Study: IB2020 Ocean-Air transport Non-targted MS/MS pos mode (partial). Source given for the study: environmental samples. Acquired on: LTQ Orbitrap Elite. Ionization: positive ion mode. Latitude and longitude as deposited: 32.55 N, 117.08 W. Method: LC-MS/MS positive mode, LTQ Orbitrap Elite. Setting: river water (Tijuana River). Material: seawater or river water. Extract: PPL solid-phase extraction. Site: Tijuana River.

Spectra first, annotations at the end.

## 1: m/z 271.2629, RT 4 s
strong (>30%): 271.262 [precursor]
medium (5-30%): 103.075 [C5H11O2+ (C12H24 lost)] 117.090 [C6H13O2+ (C11H22 lost)]
weak (<5%): 57.070 [C4H9+] 69.069 [C5H9+] 71.085 [C5H11+] 83.085 [C6H11+ (C11H24O2 lost)] 85.101 [C6H13+ (C11H22O2 lost)] 95.085 [C7H11+ (C10H24O2 lost)] 97.101 [C7H13+ (C10H22O2 lost)] 121.100 [C9H13+ (C8H22O2 lost)] 135.116 [C10H15+ (C7H20O2 lost)] 211.075 253.195
## 2: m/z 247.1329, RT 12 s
strong (>30%): 247.130 [precursor]
medium (5-30%): 159.116 [C12H15+ (C3H4O3 lost)] 173.096 [C12H13O+ (C3H6O2 lost)] 173.132 [C13H17+ (C2H2O3 lost)] 187.074 [C12H11O2+ (C3H8O lost)] 187.111 [C13H15O+ (C2H4O2 lost)] 187.147 201.090 [C13H13O2+ (C2H6O lost)] 201.127 [C14H17O+ (CH2O2 lost)] 215.107 [C14H15O2+ (CH4O lost)] 219.100 [C13H15O3+ (C2H4 lost)] 219.136 [C14H19O2+ (CO lost)] 229.084 229.121 [C15H17O2+ (H2O lost)]
## 3: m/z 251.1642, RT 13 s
strong (>30%): 251.162 [precursor]
medium (5-30%): 145.100 [C11H13+ (C4H10O3 lost)] 173.132 [C13H17+ (C2H6O3 lost)] 177.090 [C11H13O2+ (C4H10O lost)] 177.126 [C12H17O+ (C3H6O2 lost)] 191.068 191.106 [C12H15O2+ (C3H8O lost)] 191.142 [C13H19O+ (C2H4O2 lost)] 205.084 205.121 [C13H17O2+ (C2H6O lost)] 205.157 [C14H21O+ (CH2O2 lost)] 219.137 [C14H19O2+ (CH4O lost)] 233.115 233.152 [C15H21O2+ (H2O lost)]
## 4: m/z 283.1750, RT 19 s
strong (>30%): 89.059 [C4H9O2+ (C8H18O5 lost)] 133.085
medium (5-30%): 107.070 147.080 173.096 177.111 [C8H17O4+ (C4H10O3 lost)] 265.160
weak (<5%): 151.096 [C6H15O4+ (C6H12O3 lost)] 187.111 195.122 [C8H19O5+ (C4H8O2 lost)] 223.114 239.147 [C10H23O6+ (C2H4O lost)] 241.122 255.138
## 5: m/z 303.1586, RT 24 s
strong (>30%): 285.148 [C18H21O3+ (H2O lost)] 303.159 [precursor]
medium (5-30%): 243.137 [C16H19O2+ (C2H4O2 lost)] 257.153 [C17H21O2+ (CH2O2 lost)] 267.174 285.184
weak (<5%): 177.054 [C10H9O3+ (C8H14O lost)] 229.158 [C16H21O+ (C2H2O3 lost)] 243.101 [C15H15O3+ (C3H8O lost)] 257.117 [C16H17O3+ (C2H6O lost)] 257.188 271.168 285.114 285.220
## 6: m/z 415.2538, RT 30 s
strong (>30%): 89.059 [C4H9O2+] 133.085
medium (5-30%): 87.043 [C4H7O2+] 107.070 [C4H11O3+] 177.111 [C8H17O4+]
weak (<5%): 130.086 131.070 [C6H11O3+] 273.220 337.178 397.309
## 7: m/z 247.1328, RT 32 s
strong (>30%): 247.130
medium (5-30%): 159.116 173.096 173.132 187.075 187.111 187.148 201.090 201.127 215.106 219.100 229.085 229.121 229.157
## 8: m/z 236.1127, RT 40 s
strong (>30%): 116.070 [C5H10NO2+ (C4H8O4 lost)]
medium (5-30%): 84.044 [C4H6NO+ (C5H12O5 lost)] 103.038 [C4H7O3+ (C5H11NO3 lost)] 144.065 [C6H10NO3+ (C3H8O3 lost)] 162.075 [C6H12NO4+ (C3H6O2 lost)] 186.076 [C8H12NO4+ (CH6O2 lost)] 204.086 [C8H14NO5+ (CH4O lost)] 218.103 236.112 [precursor]
weak (<5%): 130.049 [C5H8NO3+ (C4H10O3 lost)] 160.133 218.082 218.118 219.086
## 9: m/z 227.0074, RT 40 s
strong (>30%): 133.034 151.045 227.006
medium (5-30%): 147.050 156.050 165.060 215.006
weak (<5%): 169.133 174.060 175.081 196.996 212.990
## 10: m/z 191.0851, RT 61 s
strong (>30%): 114.054 [C5H8NO2+ (C2H7NS lost)] 120.047 [C4H10NOS+ (C3H5NO lost)] 149.074 [C5H13N2OS+ (C2H2O lost)] 191.084 [precursor]
medium (5-30%): 103.021 [C4H7OS+ (C3H8N2O lost)] 131.063 [C5H11N2S+ (C2H4O2 lost)] 132.047 [C5H10NOS+ (C2H5NO lost)] 174.058 [C7H12NO2S+ (NH3 lost)]
weak (<5%): 78.037 [C2H8NS+ (C5H7NO2 lost)] 102.037 [C4H8NS+ (C3H7NO2 lost)] 145.100 162.058 [C6H12NO2S+ (CH3N lost)] 163.027 181.038
## 11: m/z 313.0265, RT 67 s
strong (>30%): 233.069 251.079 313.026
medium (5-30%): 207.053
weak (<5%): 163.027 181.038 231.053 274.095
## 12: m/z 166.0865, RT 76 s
strong (>30%): 120.080 [C8H10N+ phenylalanine immonium]
medium (5-30%): 166.086 [precursor]
weak (<5%): 131.049 [C9H7O+ (H2O + NH3 lost)] 135.080 149.059

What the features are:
1 (271.2629): Ion C17H35O2+, likely [M+H]+ of C17H34O2; structure open.
2 (247.1329): Composition C15H19O3+; not identified further.
3 (251.1642): Composition C15H23O3+; not identified further.
4 (283.1750): [M+H]+ of C12H26O7. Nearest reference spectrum Hexaethylene glycol, OCCOCCOCCOCCOCCOCCO; the fit is partial, so an isomer is as likely.
5 (303.1586): Composition C18H23O4+; not identified further.
6 (415.2538): Formula C18H38O10, ion [M+H]+. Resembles Nonaethylene glycol (OCCOCCOCCOCCOCCOCCOCCOCCOCCO) but not peak for peak; possibly an isomer.
7 (247.1328): No confident match or formula.
8 (236.1127): Ion C9H18NO6+, likely [M+H]+ of C9H17NO6; structure open.
Candidates for C9H17NO6 [M+H]+, with the chance of each: COC(=O)CCC(N)C(=O)OCC(O)CO (in silico) 0.14; none of these 0.86
9 (227.0074): No confident match or formula.
10 (191.0851): Ion C7H15N2O2S+, likely [M+H]+ of C7H14N2O2S; structure open. Likely class: Carboxylic acids and derivatives.
Candidates for C7H14N2O2S [M+H]+, with the chance of each: S-[2-(3-aminopropanoylamino)ethyl] ethanethioate, CC(=O)SCCNC(=O)CCN 0.38; CC(=O)NCCC(=O)SCCN (in silico) 0.04; none of these 0.58
11 (313.0265): Not annotated.
12 (166.0865): [M+H]+ of C9H11NO2: Phenylalanine, NC(Cc1ccccc1)C(=O)O.
Candidates for C9H11NO2 [M+H]+, with the chance of each: Phenylalanine, NC(Cc1ccccc1)C(=O)O 0.93; none of these 0.07
